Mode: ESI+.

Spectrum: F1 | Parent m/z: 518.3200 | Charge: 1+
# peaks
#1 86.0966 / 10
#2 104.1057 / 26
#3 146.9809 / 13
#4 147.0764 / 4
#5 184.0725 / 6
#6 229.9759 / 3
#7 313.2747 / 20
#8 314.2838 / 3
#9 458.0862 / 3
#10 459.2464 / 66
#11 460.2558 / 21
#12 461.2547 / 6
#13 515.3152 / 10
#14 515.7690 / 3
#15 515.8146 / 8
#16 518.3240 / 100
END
Lipid LPC 16:0 (C24H50NO7P, [M+Na]+); chains and positions are not fixed. Observed at 7.5 min.
Fragment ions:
  86.0966 = C5H12N+
  146.9809 = C2H5NaO4P+
  313.2747 = C19H37O3+
  459.2464 = C21H41NaO7P+ loss of C3H9N
  518.3240 = C24H50NNaO7P+ (precursor)

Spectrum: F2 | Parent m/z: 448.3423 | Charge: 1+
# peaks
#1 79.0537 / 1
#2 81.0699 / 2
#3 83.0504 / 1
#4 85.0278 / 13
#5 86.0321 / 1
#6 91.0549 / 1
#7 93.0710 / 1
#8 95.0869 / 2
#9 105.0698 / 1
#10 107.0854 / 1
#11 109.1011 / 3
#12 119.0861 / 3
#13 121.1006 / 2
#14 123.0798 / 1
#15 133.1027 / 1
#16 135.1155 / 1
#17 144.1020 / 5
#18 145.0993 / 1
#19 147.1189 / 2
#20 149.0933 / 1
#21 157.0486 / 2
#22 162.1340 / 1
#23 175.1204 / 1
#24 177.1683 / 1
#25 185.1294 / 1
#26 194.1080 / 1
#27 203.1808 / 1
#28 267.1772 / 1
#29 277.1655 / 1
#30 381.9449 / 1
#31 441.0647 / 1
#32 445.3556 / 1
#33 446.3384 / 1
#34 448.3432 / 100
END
Level 3: C27H45NO4 | [M+H]+ | CAR 20:4 or isomer. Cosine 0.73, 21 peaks. Observed at 7.6 min.
Fragment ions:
  79.0537 = C6H7+
  81.0699 = C6H9+
  85.0278 = C4H5O2+
  91.0549 = C7H7+
  93.0710 = C7H9+
  105.0698 = C8H9+
  107.0854 = C8H11+
  109.1011 = C8H13+
  119.0861 = C9H11+
  121.1006 = C9H13+
  135.1155 = C10H15+
  144.1020 = C7H14NO2+
  157.0486 = C7H9O4+

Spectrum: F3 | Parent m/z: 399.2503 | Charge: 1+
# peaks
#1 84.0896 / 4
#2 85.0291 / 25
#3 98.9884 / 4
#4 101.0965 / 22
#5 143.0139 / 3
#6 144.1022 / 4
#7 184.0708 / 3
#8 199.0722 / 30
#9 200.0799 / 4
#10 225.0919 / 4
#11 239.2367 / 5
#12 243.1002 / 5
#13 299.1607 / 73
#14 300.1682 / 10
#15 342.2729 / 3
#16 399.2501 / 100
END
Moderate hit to Tri(butoxyethyl)phosphate, CCCCOCCOP(=O)(OCCOCCCC)OCCOCCCC; C18H39O7P as [M+H]+. The formula is firmer than the structure. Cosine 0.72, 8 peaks. Observed at 7.9 min.
Fragment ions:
  101.0965 = C6H13O+
  199.0722 = C6H16O5P+
  243.1002 = C8H20O6P+
  299.1607 = C12H28O6P+
  399.2501 = C18H40O7P+ (precursor)

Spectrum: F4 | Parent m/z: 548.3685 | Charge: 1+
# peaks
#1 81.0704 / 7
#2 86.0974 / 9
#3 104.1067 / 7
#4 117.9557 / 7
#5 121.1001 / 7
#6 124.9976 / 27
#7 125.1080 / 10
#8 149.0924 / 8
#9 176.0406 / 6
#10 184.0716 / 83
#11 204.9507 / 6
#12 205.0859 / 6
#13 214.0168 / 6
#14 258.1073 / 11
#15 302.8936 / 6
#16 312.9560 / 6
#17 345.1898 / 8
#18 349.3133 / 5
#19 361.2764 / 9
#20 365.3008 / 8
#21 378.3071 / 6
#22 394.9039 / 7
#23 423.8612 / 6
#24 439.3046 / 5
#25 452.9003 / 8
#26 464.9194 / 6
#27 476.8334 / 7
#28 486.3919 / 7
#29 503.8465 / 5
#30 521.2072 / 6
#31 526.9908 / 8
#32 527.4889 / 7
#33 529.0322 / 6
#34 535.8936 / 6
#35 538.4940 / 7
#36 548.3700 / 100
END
Level 3: LPC 20:2 | C28H54NO7P | [M+H]+. Double-bond position and branching are not determined. Observed at 8.0 min.
Fragment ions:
  81.0704 = C6H9+
  86.0974 = C5H12N+
  104.1067 = C5H14NO+
  121.1001 = C9H13+
  184.0716 = C9H12O4+•
  205.0859 = C12H13O3+
  548.3700 = C28H55NO7P+ (precursor)

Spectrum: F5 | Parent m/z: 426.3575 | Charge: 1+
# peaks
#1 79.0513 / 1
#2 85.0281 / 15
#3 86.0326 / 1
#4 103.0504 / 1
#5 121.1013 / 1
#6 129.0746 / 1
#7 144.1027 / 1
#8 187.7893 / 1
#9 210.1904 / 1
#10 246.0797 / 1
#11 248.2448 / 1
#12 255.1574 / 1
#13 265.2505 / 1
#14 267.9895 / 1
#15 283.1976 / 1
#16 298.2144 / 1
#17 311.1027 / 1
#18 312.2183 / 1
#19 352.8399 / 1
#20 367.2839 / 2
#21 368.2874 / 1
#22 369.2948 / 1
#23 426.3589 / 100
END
Level 3: CAR 18:1 | C25H47NO4 | [M+H]+. Observed at 8.1 min.
Fragment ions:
  85.0281 = C4H5O2+
  121.1013 = C9H13+
  144.1027 = C7H14NO2+
  255.1574 = C14H23O4+
  265.2505 = C18H33O+
  312.2183 = C17H30NO4+
  367.2839 = C22H39O4+ loss of C3H9N
  426.3589 = C25H48NO4+ (precursor)

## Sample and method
MS platform: maXis
This injection: run type: pooled QC
Project: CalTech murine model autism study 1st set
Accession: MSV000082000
